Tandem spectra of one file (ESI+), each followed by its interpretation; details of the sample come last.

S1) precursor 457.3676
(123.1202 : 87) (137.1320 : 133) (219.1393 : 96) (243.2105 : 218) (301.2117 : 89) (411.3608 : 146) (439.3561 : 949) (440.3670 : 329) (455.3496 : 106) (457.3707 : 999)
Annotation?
The ion is C30H49O3+. (p = 1.00). tR 8.0 min.
Possible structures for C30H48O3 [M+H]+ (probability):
  7% Polpunonic acid, CC1C(=O)CCC2C1(C)CCC1C2(C)CCC2(C)C3CC(C)(C(=O)O)CCC3(C)CCC12C
  4% Katonic acid, CC1(C(=O)O)CCC2(C)CCC3(C)C(=CCC4C5(C)CCC(O)C(C)(C)C5CCC43C)C2C1
  4% Masticadienolic acid, CC(=CCCC(C)C1CCC2(C)C3=CCC4C(C)(C)C(O)CCC4(C)C3CCC12C)C(=O)O
  85% none of these
Peaks:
  137.1320 = C10H17+
  243.2105 = C18H27+
  411.3608 = C29H47O+
  439.3561 = C30H47O2+
  440.3670 = C30H48O2+•
  457.3707 = C30H49O3+ precursor

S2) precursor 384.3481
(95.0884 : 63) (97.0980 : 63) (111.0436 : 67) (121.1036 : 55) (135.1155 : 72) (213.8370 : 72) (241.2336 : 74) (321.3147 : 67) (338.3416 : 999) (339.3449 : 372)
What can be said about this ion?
The ion is C23H46NO3+. (p = 0.97). tR 7.6 min.
Peaks:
  111.0436 = C6H7O2+
  321.3147 = C22H41O+
  338.3416 = C22H44NO+

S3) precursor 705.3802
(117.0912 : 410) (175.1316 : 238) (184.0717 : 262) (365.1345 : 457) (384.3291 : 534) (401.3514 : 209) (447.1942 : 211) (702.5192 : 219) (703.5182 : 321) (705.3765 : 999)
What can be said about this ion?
C43H50FN4O4+ fits the precursor and fragments; [M+H]+ of C43H49FN4O4. Structure not assigned. tR 8.1 min.
Peaks:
  117.0912 = C6H13O2+
  184.0717 = C7H10N3O3+
  705.3765 = C43H50FN4O4+ precursor

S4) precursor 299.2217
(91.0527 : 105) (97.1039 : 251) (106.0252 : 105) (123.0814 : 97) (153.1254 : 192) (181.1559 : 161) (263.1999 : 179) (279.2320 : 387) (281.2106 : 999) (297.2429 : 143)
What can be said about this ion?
The ion is C17H31O4+. (p = 0.96). tR 5.1 min.
Peaks:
  123.0814 = C8H11O+
  263.1999 = C17H27O2+
  281.2106 = C17H29O3+

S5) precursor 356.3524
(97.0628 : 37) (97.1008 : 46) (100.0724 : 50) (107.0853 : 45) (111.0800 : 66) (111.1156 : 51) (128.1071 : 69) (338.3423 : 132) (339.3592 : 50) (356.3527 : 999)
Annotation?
The ion is C22H46NO2+. (p = 1.00). tR 8.4 min.
Peaks:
  97.1008 = C7H13+
  107.0853 = C8H11+
  111.0800 = C7H11O+
  128.1071 = C7H14NO+
  338.3423 = C22H44NO+
  356.3527 = C22H46NO2+ precursor

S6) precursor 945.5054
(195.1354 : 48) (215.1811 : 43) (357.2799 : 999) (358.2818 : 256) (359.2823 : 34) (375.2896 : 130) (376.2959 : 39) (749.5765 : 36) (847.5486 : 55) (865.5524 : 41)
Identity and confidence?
The ion is C48H81O14S2+. (p = 0.99). tR 4.5 min.
Possible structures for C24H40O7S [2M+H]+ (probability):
  13% Ursodeoxycholic acid 3-sulfate, CC(CCC(=O)O)C1CCC2C3C(O)CC4CC(OS(=O)(=O)O)CCC4(C)C3CCC12C
  12% CC(CCC(=O)O)C1CCC2C3CCC4CC(OS(=O)(=O)O)CCC4(C)C3CC(O)C12C
  6% deoxycholic acid 12-sulfate, CC(CCC(=O)O)C1CCC2C3CCC4CC(O)CCC4(C)C3CC(OS(=O)(=O)O)C12C
  4% Chenodeoxycholic acid sulfate, CC(CCC(=O)O)C1CCC2C3C(OS(=O)(=O)O)CC4CC(O)CCC4(C)C3CCC12C
  65% none of these
Peaks:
  357.2799 = C24H37O2+
  375.2896 = C24H39O3+
  865.5524 = C48H81O11S+

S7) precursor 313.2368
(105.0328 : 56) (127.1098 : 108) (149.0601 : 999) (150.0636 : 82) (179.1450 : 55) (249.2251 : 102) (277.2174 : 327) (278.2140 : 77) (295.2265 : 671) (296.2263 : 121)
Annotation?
The ion is C18H33O4+. This ion alone may not settle the call. (p = 0.97). tR 5.2 min.
Peaks:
  105.0328 = C7H5O+
  149.0601 = C9H9O2+
  277.2174 = C18H29O2+
  295.2265 = C18H31O3+

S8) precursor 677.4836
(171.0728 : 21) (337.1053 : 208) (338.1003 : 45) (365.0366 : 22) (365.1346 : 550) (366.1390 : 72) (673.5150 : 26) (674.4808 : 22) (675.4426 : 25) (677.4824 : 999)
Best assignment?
No confident match or formula. tR 7.2 min.

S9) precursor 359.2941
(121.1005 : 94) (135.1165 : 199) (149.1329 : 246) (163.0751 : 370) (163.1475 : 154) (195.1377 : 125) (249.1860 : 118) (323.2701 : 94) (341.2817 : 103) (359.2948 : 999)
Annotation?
The ion is C24H39O2+. Likely class: Steroids and steroid derivatives. (p = 1.00). tR 6.1 min.
Peaks:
  121.1005 = C9H13+
  135.1165 = C10H15+
  149.1329 = C11H17+
  163.0751 = C10H11O2+
  163.1475 = C12H19+
  195.1377 = C12H19O2+
  249.1860 = C16H25O2+
  359.2948 = C24H39O2+ precursor

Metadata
Source: Homo sapiens
MS platform: maXis
Study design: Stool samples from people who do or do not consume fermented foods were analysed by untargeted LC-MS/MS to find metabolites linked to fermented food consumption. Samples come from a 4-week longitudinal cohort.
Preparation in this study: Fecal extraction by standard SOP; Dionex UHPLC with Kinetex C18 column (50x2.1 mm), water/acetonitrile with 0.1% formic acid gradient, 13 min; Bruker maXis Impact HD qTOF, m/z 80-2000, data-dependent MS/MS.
Sample: material: feces
Dataset: Danone fermentation study
Repository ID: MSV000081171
